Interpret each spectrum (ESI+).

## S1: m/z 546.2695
above 50% of base peak: 380.1697 [C19H26NO7+] 528.2587 [C29H38NO8+ (H2O lost)]
15-50%: 218.1169 [C13H16NO2+] 546.2628 [precursor]
4-15%: 121.1011 [C9H13+] 149.0962 [C10H13O+] 162.0550 [C9H8NO2+]
below 4%: 121.0648 242.8817 501.9839
What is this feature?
Composition C29H40NO9+; not identified further. Confidence 0.96. Elutes at 4.9 min.

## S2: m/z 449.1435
above 50% of base peak: 195.0285 [C9H7O5+] 263.0545 [C13H11O6+]
15-50%: 69.0341 [C4H5O+] 219.0284 [C11H7O5+] 245.0440 [C13H9O5+] 303.0857 [C16H15O6+] 369.0962 [C20H17O7+ (C2H8O3 lost)] 395.1118 [C22H19O7+ (3 H2O lost)] 413.1220 [C22H21O8+ (2 H2O lost)]
4-15%: 177.0544 [C10H9O3+]
Which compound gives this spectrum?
Composition C22H25O10+; not identified further. Confidence 1.00. Elutes at 4.9 min.

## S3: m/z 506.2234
above 50% of base peak: 85.0288 [C4H5O2+] 145.0494 [C6H9O4+]
15-50%: 97.0287 [C5H5O2+] 127.0390 [C6H7O3+] 162.0549 163.0600 [C6H11O5+] 165.0909 [C10H13O2+]
4-15%: 91.0394 [C3H7O3+] 109.0286 [C6H5O2+] 137.0596 [C8H9O2+]
Which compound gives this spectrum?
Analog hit: Glucopyranoside, 2-hydroxy-4-(2-propen-1-yl)phenyl 6-O-beta-D-glucopyranosyl- | CC=Cc1ccc(OC2OC(COC3OC(CO)C(O)C(O)C3O)C(O)C(O)C2O)c(O)c1 | [M+NH4]+ | delta +14.0157 | +CH2. So [M+NH4]+ of C22H32O12. Likely change: one more CH2 (methylated form or homolog). Treat the relationship as a lead only. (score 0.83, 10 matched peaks). Elutes at 4.6 min.

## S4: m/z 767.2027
above 50% of base peak: 317.0650 [C16H13O7+]
15-50%: 97.0286 [C5H5O2+] 103.0391 [C4H7O3+] 127.0390 [C6H7O3+] 145.0493 [C6H9O4+]
4-15%: 85.0289 [C4H5O2+] 109.0284 [C6H5O2+] 163.0599 [C6H11O5+] 258.1125 271.0808 [C12H15O7+]
What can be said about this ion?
Composition C34H39O20+; not identified further. Confidence 0.98. Elutes at 5.3 min.

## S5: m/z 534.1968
above 50% of base peak: 354.1328 [C20H20NO5+]
15-50%: 274.0699 [C14H12NO5+] 372.1436 [C20H22NO6+]
4-15%: 286.0703 [C15H12NO5+] 300.0865 [C16H14NO5+] 339.1098 516.1819
below 4%: 298.0717
Annotation?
Formula only (level 4): ion C26H32NO11+; adduct uncertain. Elutes at 5.7 min.

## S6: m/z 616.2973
above 50% of base peak: 121.1012 [C9H13+] 167.1065 [C10H15O2+]
15-50%: 93.0704 [C7H9+] 107.0856 [C8H11+] 149.0960 [C10H13O+] 293.1375 [C16H21O5+] 311.1476 [C16H23O6+]
4-15%: 75.0445 [C3H7O2+] 119.0855 [C9H11+] 127.0392 [C6H7O3+]
Annotation?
Ion C29H46NO13+, likely [M+NH4]+ of C29H42O13; structure open. Confidence 0.99. Elutes at 5.3 min.

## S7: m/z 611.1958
above 50% of base peak: 303.0858 [C16H15O6+]
15-50%: 71.0497 [C4H7O+] 85.0288 [C4H5O2+]
4-15%: 129.0546 [C6H9O3+] 177.0543 [C10H9O3+] 195.0285 [C9H7O5+] 263.0546 [C13H11O6+] 345.0964 [C18H17O7+] 369.0960 [C20H17O7+] 413.1225 [C22H21O8+]
Which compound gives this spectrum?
[M+H]+ of C28H34O15: Neohesperidin, COc1ccc(C2CC(=O)c3c(O)cc(OC4OC(CO)C(O)C(O)C4OC4OC(C)C(O)C(O)C4O)cc3O2)cc1O, or an isomer much like it. Confidence 1.00. Elutes at 4.8 min.
Candidates for C28H34O15 [M+H]+, with the chance of each: Hesperidin, COc1ccc(C2CC(=O)c3c(O)cc(OC4OC(COC5OC(C)C(O)C(O)C5O)C(O)C(O)C4O)cc3O2)cc1O: 0.30; Neohesperidin, COc1ccc(C2CC(=O)c3c(O)cc(OC4OC(CO)C(O)C(O)C4OC4OC(C)C(O)C(O)C4O)cc3O2)cc1O: 0.18; Clematin, COc1cc(C2CC(=O)c3c(O)cc(OC4OC(COC5OC(C)C(O)C(O)C5O)C(O)C(O)C4O)cc3O2)ccc1O: 0.04; none of these: 0.48

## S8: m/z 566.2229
above 50% of base peak: 242.1172 [C15H16NO2+] 260.1278 [C15H18NO3+] 566.2222 [precursor]
4-15%: 151.0385 [C8H7O3+] 188.0699 [C11H10NO2+]
below 4%: 127.0390 201.1628 219.1735
What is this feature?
Composition C27H36NO12+; not identified further. Confidence 0.93. Elutes at 4.5 min.

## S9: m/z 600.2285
above 50% of base peak: 276.1225 [C15H18NO4+]
15-50%: 220.0601 [C11H10NO4+] 438.1751 [C21H28NO9+]
below 4%: 600.2249 [precursor]
What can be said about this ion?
Ion C27H38NO14+, likely [M+H]+ of C27H37NO14; structure open. Confidence 0.94. Elutes at 5.1 min.

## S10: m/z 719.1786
above 50% of base peak: 719.1777 [precursor]
15-50%: 329.0833 [C12H18NaO9+] 413.0840 [C19H18NaO9+]
4-15%: 251.1263 252.1307 267.0848 337.2034 337.2377 397.0526 [C18H14NaO9+] 657.1784 [C30H34NaO15+ (CH2O3 lost)]
What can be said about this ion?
Composition C31H36NaO18+; not identified further. Confidence 0.95. Elutes at 5.2 min.

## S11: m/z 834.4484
above 50% of base peak: 113.0598 [C6H9O2+]
15-50%: 85.0289 [C4H5O2+] 95.0495 [C6H7O+] 97.0651 [C6H9O+] 134.0596 145.0488 [C6H9O4+] 145.0858 [C7H13O3+] 163.0604 [C6H11O5+] 215.1793 [C16H23+] 233.1897 [C16H25O+]
What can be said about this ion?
Ion C40H68NO17+, likely [M+NH4]+ of C40H64O17; structure open. Confidence 0.97. Elutes at 5.4 min.
Candidates for C40H64O17 [M+NH4]+, with the chance of each: COC1CC(OC2CCC3(C)C(=CCC4C3CCC3(C)C(C(=O)CO)CCC43O)C2)OC(C)C1OC1OC(COC2OC(CO)C(O)C(O)C2O)C(O)C(O)C1O (in silico): 0.09; COC1CC(OC2CCC3(C)C(=CCC4C3CCC3(C)C(O)(C(C)=O)CCC43O)C2)OC(C)C1OC1OC(COC2OC(CO)C(O)C(O)C2O)C(O)C(O)C1O (in silico): 0.03; none of these: 0.88

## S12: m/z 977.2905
above 50% of base peak: 207.0649 [C11H11O4+] 301.0700 [C16H13O6+]
15-50%: 669.1820 [C33H33O15+]
4-15%: 175.0390 [C10H7O3+] 351.1073 [C17H19O8+] 369.1196 463.1233 [C22H23O11+]
Identity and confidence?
Ion C45H53O24+, likely [M+H]+ of C45H52O24; structure open. Confidence 0.98. Elutes at 4.5 min.
Candidates for C45H52O24 [M+H]+, with the chance of each: COc1cc(O)c2c(=O)c(OC3OC(COC4OC(C)C(O)C(O)C4O)C(O)C(O)C3OC3OC(COC(=O)C=Cc4cc(OC)c(O)c(OC)c4)C(O)C(O)C3O)c(-c3ccc(O)cc3)oc2c1: 0.17; COc1cc(O)c2c(=O)c(OC3OC(CO)C(O)C(O)C3OC3OC(C)C(O)C(O)C3O)c(-c3ccc(OC4OC(COC(=O)C=Cc5cc(OC)c(O)c(OC)c5)C(O)C(O)C4O)cc3)oc2c1 (in silico): 0.08; COc1cc(O)c2c(=O)c(OC3OC(COC4OC(C)C(O)C(O)C4O)C(O)C(O)C3O)c(-c3ccc(OC4OC(COC(=O)C=Cc5cc(OC)c(O)c(OC)c5)C(O)C(O)C4O)cc3)oc2c1 (in silico): 0.04; none of these: 0.71

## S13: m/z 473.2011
above 50% of base peak: 121.1012 [C9H13+]
15-50%: 93.0702 [C7H9+] 119.0856 [C9H11+] 149.0959 [C10H13O+] 167.1064 [C10H15O2+] 293.1379 [C16H21O5+]
4-15%: 69.0341 [C4H5O+] 107.0857 [C8H11+] 127.0390 [C6H7O3+] 311.1485 [C16H23O6+]
Best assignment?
Composition C22H33O11+; not identified further. Confidence 0.97. Elutes at 4.8 min.

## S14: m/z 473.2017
above 50% of base peak: 121.1012 [C9H13+]
15-50%: 93.0701 [C7H9+] 119.0856 [C9H11+] 149.0958 [C10H13O+] 167.1063 [C10H15O2+] 293.1375 [C16H21O5+]
4-15%: 69.0341 [C4H5O+] 85.0288 [C4H5O2+] 107.0857 [C8H11+] 311.1479 [C16H23O6+]
What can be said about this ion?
Composition C22H33O11+; not identified further. Confidence 0.97. Elutes at 5.5 min.

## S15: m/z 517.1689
above 50% of base peak: 201.0543 [C12H9O3+] 355.1173 [C20H19O6+]
15-50%: 137.0596 [C8H9O2+] 177.0545 [C10H9O3+] 205.0128 305.0815 [C19H13O4+] 309.1112 [C19H17O4+] 325.1071 [C19H17O5+] 337.1072 [C20H17O5+] 499.1580 [C26H27O10+ (H2O lost)]
Identity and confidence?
Composition C26H29O11+; not identified further. Confidence 1.00. Elutes at 4.5 min.

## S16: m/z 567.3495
above 50% of base peak: 327.2019 [C15H27N4O4+] 355.1967 [C16H27N4O5+] 454.2652 [C21H36N5O6+] 567.3489 [precursor]
15-50%: 70.0657 [C4H8N+] 242.1130 [C10H16N3O4+] 426.2702 [C20H36N5O5+] 468.2808 [C22H38N5O6+ (C5H9NO lost)] 539.3543 [C26H47N6O6+ (CO lost)]
4-15%: 224.1025 [C10H14N3O3+]
What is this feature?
Ion C27H47N6O7+, likely [M+H]+ of C27H46N6O7; structure open. Confidence 0.97. Elutes at 5.6 min.
Candidates for C27H46N6O7 [M+H]+, with the chance of each: Cyclo(glycylleucylvalylleucylprolylseryl), CC(C)CC1N=C(O)C(C(C)C)N=C(O)C(CC(C)C)N=C(O)CN=C(O)C(CO)N=C(O)C2CCCN2C1=O: 0.09; CCC(C)C1NC(=O)CNC(=O)C(CO)NC(=O)C2CCCN2C(=O)C(C(C)CC)NC(=O)C(C(C)C)NC1=O (in silico): 0.06; none of these: 0.85

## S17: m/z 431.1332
above 50% of base peak: 219.0284 [C11H7O5+] 263.0546 [C13H11O6+]
15-50%: 69.0341 [C4H5O+] 245.0440 [C13H9O5+] 281.0652 [C13H13O7+] 369.0962 [C20H17O7+ (C2H6O2 lost)] 395.1118 [C22H19O7+ (2 H2O lost)] 413.1222 [C22H21O8+ (H2O lost)]
4-15%: 177.0544 [C10H9O3+] 315.0858 [C17H15O6+]
Identity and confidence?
Composition C22H23O9+; not identified further. Class: Flavonoids. Confidence 0.99. Elutes at 4.8 min.

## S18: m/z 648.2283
above 50% of base peak: 177.0544 [C10H9O3+] 207.0649 [C11H11O4+]
15-50%: 280.1175 [C14H18NO5+]
4-15%: 175.0388 [C10H7O3+] 351.1065 [C17H19O8+] 369.1170 [C17H21O9+]
Annotation?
Ion C31H38NO14+, likely [M+H]+ of C31H37NO14; structure open. Confidence 0.94. Elutes at 4.9 min.
Candidates for C31H37NO14 [M+H]+, with the chance of each: COc1cc(C=CC(=O)NCCCC(=O)O)ccc1OC1OC(COC(=O)C=Cc2cc(OC)c(O)c(OC)c2)C(O)C(O)C1O (in silico): 0.10; none of these: 0.90

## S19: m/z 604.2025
above 50% of base peak: 338.1380 [C20H20NO4+]
15-50%: 258.0757 [C14H12NO4+] 270.0757 [C15H12NO4+] 356.1487 [C20H22NO5+]
4-15%: 282.0760 [C16H12NO4+] 284.0908 [C16H14NO4+] 323.1149 [C19H17NO4+•]
below 4%: 81.0703 308.0908
What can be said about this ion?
Ion C29H34NO13+, likely [M+H]+ of C29H33NO13; structure open. Class: Quinolines and derivatives. Confidence 0.93. Elutes at 6.2 min.

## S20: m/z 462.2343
above 50% of base peak: 136.0755 [C8H10NO+]
15-50%: 72.0813 [C4H10N+] 193.0968 [C10H13N2O2+] 200.1027 [C8H14N3O3+] 221.0918 [C11H13N2O3+] 289.1541 [C16H21N2O3+] 292.1288 [C14H18N3O4+] 320.1595 [C16H22N3O4+] 335.1707 [C16H23N4O4+] 363.1644
Which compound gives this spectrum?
Ion C22H32N5O6+, likely [M+H]+ of C22H31N5O6; structure open. Class: Carboxylic acids and derivatives. Confidence 0.95. Elutes at 4.7 min.

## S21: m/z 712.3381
above 50% of base peak: 121.1012 [C9H13+] 149.0959 [C10H13O+] 311.1485 [C16H23O6+]
15-50%: 85.0289 [C4H5O2+] 93.0702 [C7H9+] 127.0390 [C6H7O3+] 145.0494 [C6H9O4+] 163.0601 [C6H11O5+] 167.1066 [C10H15O2+] 293.1377 [C16H21O5+]
Which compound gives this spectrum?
Ion C31H54NO17+, likely [M+NH4]+ of C31H50O17; structure open. Confidence 0.97. Elutes at 5.1 min.

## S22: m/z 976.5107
above 50% of base peak: 113.0598 [C6H9O2+] 347.2210 [C21H31O4+]
15-50%: 95.0494 [C6H7O+] 97.0652 [C6H9O+] 145.0493 [C6H9O4+] 145.0857 [C7H13O3+] 325.1121 [C12H21O10+] 491.2994 [C28H43O7+]
4-15%: 85.0289 [C4H5O2+] 163.0600 [C6H11O5+]
What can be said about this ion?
Ion C47H78NO20+, likely [M+NH4]+ of C47H74O20; structure open. Confidence 0.99. Elutes at 6.4 min.

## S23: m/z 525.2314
above 50% of base peak: 525.2291 [precursor]
15-50%: 481.2394 [C23H38NaO9+ (CO2 lost)]
4-15%: 270.1848 277.1778 [C15H26NaO3+] 289.0535 [C9H14NaO9+] 337.2285 337.2627 439.2296 [C21H36NaO8+ (C3H2O3 lost)] 463.2252 507.2216
Identity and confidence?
Ion C24H38NaO11+, likely [M+Na]+ of C24H38O11; structure open. Confidence 0.93. Elutes at 5.3 min.

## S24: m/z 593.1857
above 50% of base peak: 219.0285 [C11H7O5+] 263.0546 [C13H11O6+] 315.0850 [C17H15O6+] 327.0851 [C18H15O6+] 369.0959 [C20H17O7+]
15-50%: 261.0389 [C13H9O6+] 329.0646 [C17H13O7+] 381.0956 [C21H17O7+] 407.0970 [C19H19O10+] 413.1217 [C22H21O8+]
Best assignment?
Composition C28H33O14+; not identified further. Confidence 1.00. Elutes at 4.9 min.

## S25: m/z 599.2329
above 50% of base peak: 207.0649 [C11H11O4+] 233.1168 [C14H17O3+] 275.1273 [C16H19O4+]
15-50%: 219.0648 [C12H11O4+] 247.1319 [C15H19O3+]
4-15%: 175.0395 [C10H7O3+] 201.0905 [C13H13O2+] 243.1010 [C15H15O3+] 293.1385 [C16H21O5+] 437.1808 [C22H29O9+]
Which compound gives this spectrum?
Composition C28H39O14+; not identified further. Confidence 0.94. Elutes at 4.9 min.

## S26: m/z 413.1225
above 50% of base peak: 245.0439 [C13H9O5+] 263.0545 [C13H11O6+]
15-50%: 69.0341 [C4H5O+] 177.0543 [C10H9O3+] 315.0855 [C17H15O6+ (C5H6O2 lost)] 395.1120 [C22H19O7+ (H2O lost)]
4-15%: 135.0440 [C8H7O2+] 153.0179 [C7H5O4+] 183.0284 [C8H7O5+] 219.0285 [C11H7O5+]
Best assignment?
Composition C22H21O8+; not identified further. Confidence 0.98. Elutes at 4.9 min.

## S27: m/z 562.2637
above 50% of base peak: 234.1122 [C13H16NO3+] 544.2535 [C29H38NO9+ (H2O lost)]
15-50%: 396.1639 [C19H26NO8+] 562.2639 [precursor]
4-15%: 121.1014 [C9H13+] 149.0959 [C10H13O+] 234.0893
below 4%: 119.0861 215.1437 220.0964
What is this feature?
Composition C29H40NO10+; not identified further. Class: Saccharolipids. Confidence 0.96. Elutes at 4.5 min.

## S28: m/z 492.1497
above 50% of base peak: 244.0964 [C14H14NO3+]
15-50%: 492.1496 [precursor]
4-15%: 127.0390 [C6H7O3+] 406.1490 [C20H24NO8+ (C3H2O3 lost)]
What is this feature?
Tentative composition C23H26NO11+. Confidence 0.74. Elutes at 5.6 min.

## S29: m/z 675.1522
above 50% of base peak: 207.0648 [C11H11O4+] 329.0834 [C12H18NaO9+] 675.1516 [precursor]
4-15%: 127.0387 [C6H7O3+] 175.0385 [C10H7O3+] 185.0422 [C6H10NaO5+] 267.0829 [C11H16NaO6+] 353.0275 [C16H10NaO8+] 369.0559 613.1516 [C28H30NaO14+ (CH2O3 lost)]
Which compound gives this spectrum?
Ion C29H32NaO17+, likely [M+Na]+ of C29H32O17; structure open. Confidence 0.97. Elutes at 4.9 min.
Candidates for C29H32O17 [M+Na]+, with the chance of each: COc1cc(-c2oc3c(OC)c(O)cc(O)c3c(=O)c2OC2OC(COC(=O)CC(C)(O)CC(=O)O)C(O)C(O)C2O)ccc1O: 0.18; COc1cc(-c2oc3cc(O)cc(O)c3c(=O)c2OC2OC(COC(=O)CC(C)(O)CC(=O)O)C(O)C(O)C2O)cc(OC)c1O (in silico): 0.17; none of these: 0.65

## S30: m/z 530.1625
above 50% of base peak: 444.1622 [C21H27NNaO8+ (C3H2O3 lost)] 486.1725 [C23H29NNaO9+ (CO2 lost)] 530.1626 [precursor]
15-50%: 282.1096 [C15H17NNaO3+]
4-15%: 512.1520 [C24H27NNaO10+ (H2O lost)]
Which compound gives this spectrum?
The ion is best explained as C24H29NNaO11+. Elutes at 6.1 min.

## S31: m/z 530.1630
above 50% of base peak: 444.1621 [C21H27NNaO8+ (C3H2O3 lost)] 486.1725 [C23H29NNaO9+ (CO2 lost)] 530.1620 [precursor]
15-50%: 282.1106 [C15H17NNaO3+] 512.1517 [C24H27NNaO10+ (H2O lost)]
4-15%: 162.0551 [C9H8NO2+] 231.0999 512.2186
below 4%: 207.0642 343.8409
What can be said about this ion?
Ion C24H29NNaO11+, likely [M+Na]+ of C24H29NO11; structure open. Class: Quinolines and derivatives. Another ion of the same compound would help confirm this. Confidence 0.89. Elutes at 4.5 min.

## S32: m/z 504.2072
above 50% of base peak: 120.0444 [C7H6NO+]
15-50%: 138.0548 [C7H8NO2+] 282.0967 [C13H16NO6+]
4-15%: 127.0390 [C6H7O3+] 264.0858 [C13H14NO5+] 444.1489 [C19H26NO11+ (C3H8O lost)]
Best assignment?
Tentative composition C22H34NO12+. Confidence 0.51. Elutes at 4.6 min.

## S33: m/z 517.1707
above 50% of base peak: 137.0595 [C8H9O2+] 305.0803 [C19H13O4+] 325.1065 [C19H17O5+] 337.1063 [C20H17O5+]
15-50%: 201.0545 [C12H9O3+] 307.0960 [C19H15O4+] 355.1172 [C20H19O6+] 469.1485 [C25H25O9+ (CH4O2 lost)] 481.1478 [C26H25O9+ (2 H2O lost)] 499.1573
What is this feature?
Composition C26H29O11+; not identified further. Confidence 0.99. Elutes at 5.1 min.

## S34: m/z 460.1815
above 50% of base peak: 127.0389 [C6H7O3+] 195.1014 [C11H15O3+]
15-50%: 85.0287 [C4H5O2+] 105.0185 [C3H5O4+] 145.0492 [C6H9O4+]
4-15%: 97.0285 [C5H5O2+] 109.0285 [C6H5O2+] 159.0281 [C6H7O5+] 163.0752 [C10H11O2+] 231.0487 [C9H11O7+]
What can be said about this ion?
Ion C20H30NO11+, likely [M+NH4]+ of C20H26O11; structure open. Confidence 0.96. Elutes at 5.4 min.
Candidates for C20H26O11 [M+NH4]+, with the chance of each: C=CCc1cc(OC)c(OC2OC(COC(=O)CC(=O)O)C(O)C(O)C2O)c(OC)c1 (in silico): 0.11; none of these: 0.89

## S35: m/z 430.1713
above 50% of base peak: 85.0288 [C4H5O2+] 127.0390 [C6H7O3+] 145.0495 [C6H9O4+]
15-50%: 97.0286 [C5H5O2+] 105.0184 [C3H5O4+] 109.0285 [C6H5O2+] 159.0285 [C6H7O5+]
4-15%: 126.0550 231.0495 [C9H11O7+] 248.0772
Which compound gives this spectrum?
Ion C19H28NO10+, likely [M+NH4]+ of C19H24O10; structure open. Confidence 0.97. Elutes at 5.5 min.
Candidates for C19H24O10 [M+NH4]+, with the chance of each: C=CCc1ccc(OC2OC(COC(=O)CC(=O)O)C(O)C(O)C2O)c(OC)c1: 0.26; none of these: 0.74

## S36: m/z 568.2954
above 50% of base peak: 121.1012 [C9H13+] 149.0959 [C10H13O+] 167.1064 [C10H15O2+] 311.1483 [C16H23O6+]
15-50%: 93.0702 [C7H9+] 107.0857 [C8H11+] 293.1378 [C16H21O5+]
4-15%: 119.0855 [C9H11+] 127.0390 [C6H7O3+] 139.1115 [C9H15O+]
Which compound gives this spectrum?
Ion C25H46NO13+, likely [M+NH4]+ of C25H42O13; structure open. Confidence 0.97. Elutes at 4.8 min.

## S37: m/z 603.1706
above 50% of base peak: 355.1168 [C20H19O6+]
15-50%: 219.0646 [C12H11O4+] 309.1115 [C19H17O4+] 337.1064 [C20H17O5+]
4-15%: 85.0289 [C4H5O2+] 107.0494 [C7H7O+] 109.0285 [C6H5O2+] 127.0389 [C6H7O3+] 159.0283 [C6H7O5+] 261.0750 [C14H13O5+]
What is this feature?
Ion C29H31O14+, likely [M+H]+ of C29H30O14; structure open. Class: Flavonoids. Confidence 0.97. Elutes at 5.7 min.

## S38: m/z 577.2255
above 50% of base peak: 415.1721 [C21H28NaO7+] 577.2224 [precursor]
15-50%: 244.0340 [C11H9NaO5+•] 406.0861 [C17H19NaO10+•] 407.0942 [C17H20NaO10+]
4-15%: 207.0645 [C11H11O4+] 245.0413 [C11H10NaO5+] 271.0603 [C15H11O5+] 362.0958
below 4%: 193.1191
Annotation?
Ion C27H38NaO12+, likely [M+Na]+ of C27H38O12; structure open. Confidence 0.98. Elutes at 5.1 min.

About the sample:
Sample origin: Citrus hystrix
Instrument: Orbitrap Fusion
Study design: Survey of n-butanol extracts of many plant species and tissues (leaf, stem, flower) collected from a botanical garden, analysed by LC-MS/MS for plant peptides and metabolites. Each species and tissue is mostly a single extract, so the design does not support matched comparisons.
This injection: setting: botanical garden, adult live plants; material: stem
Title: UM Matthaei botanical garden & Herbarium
Keywords: Plant peptides
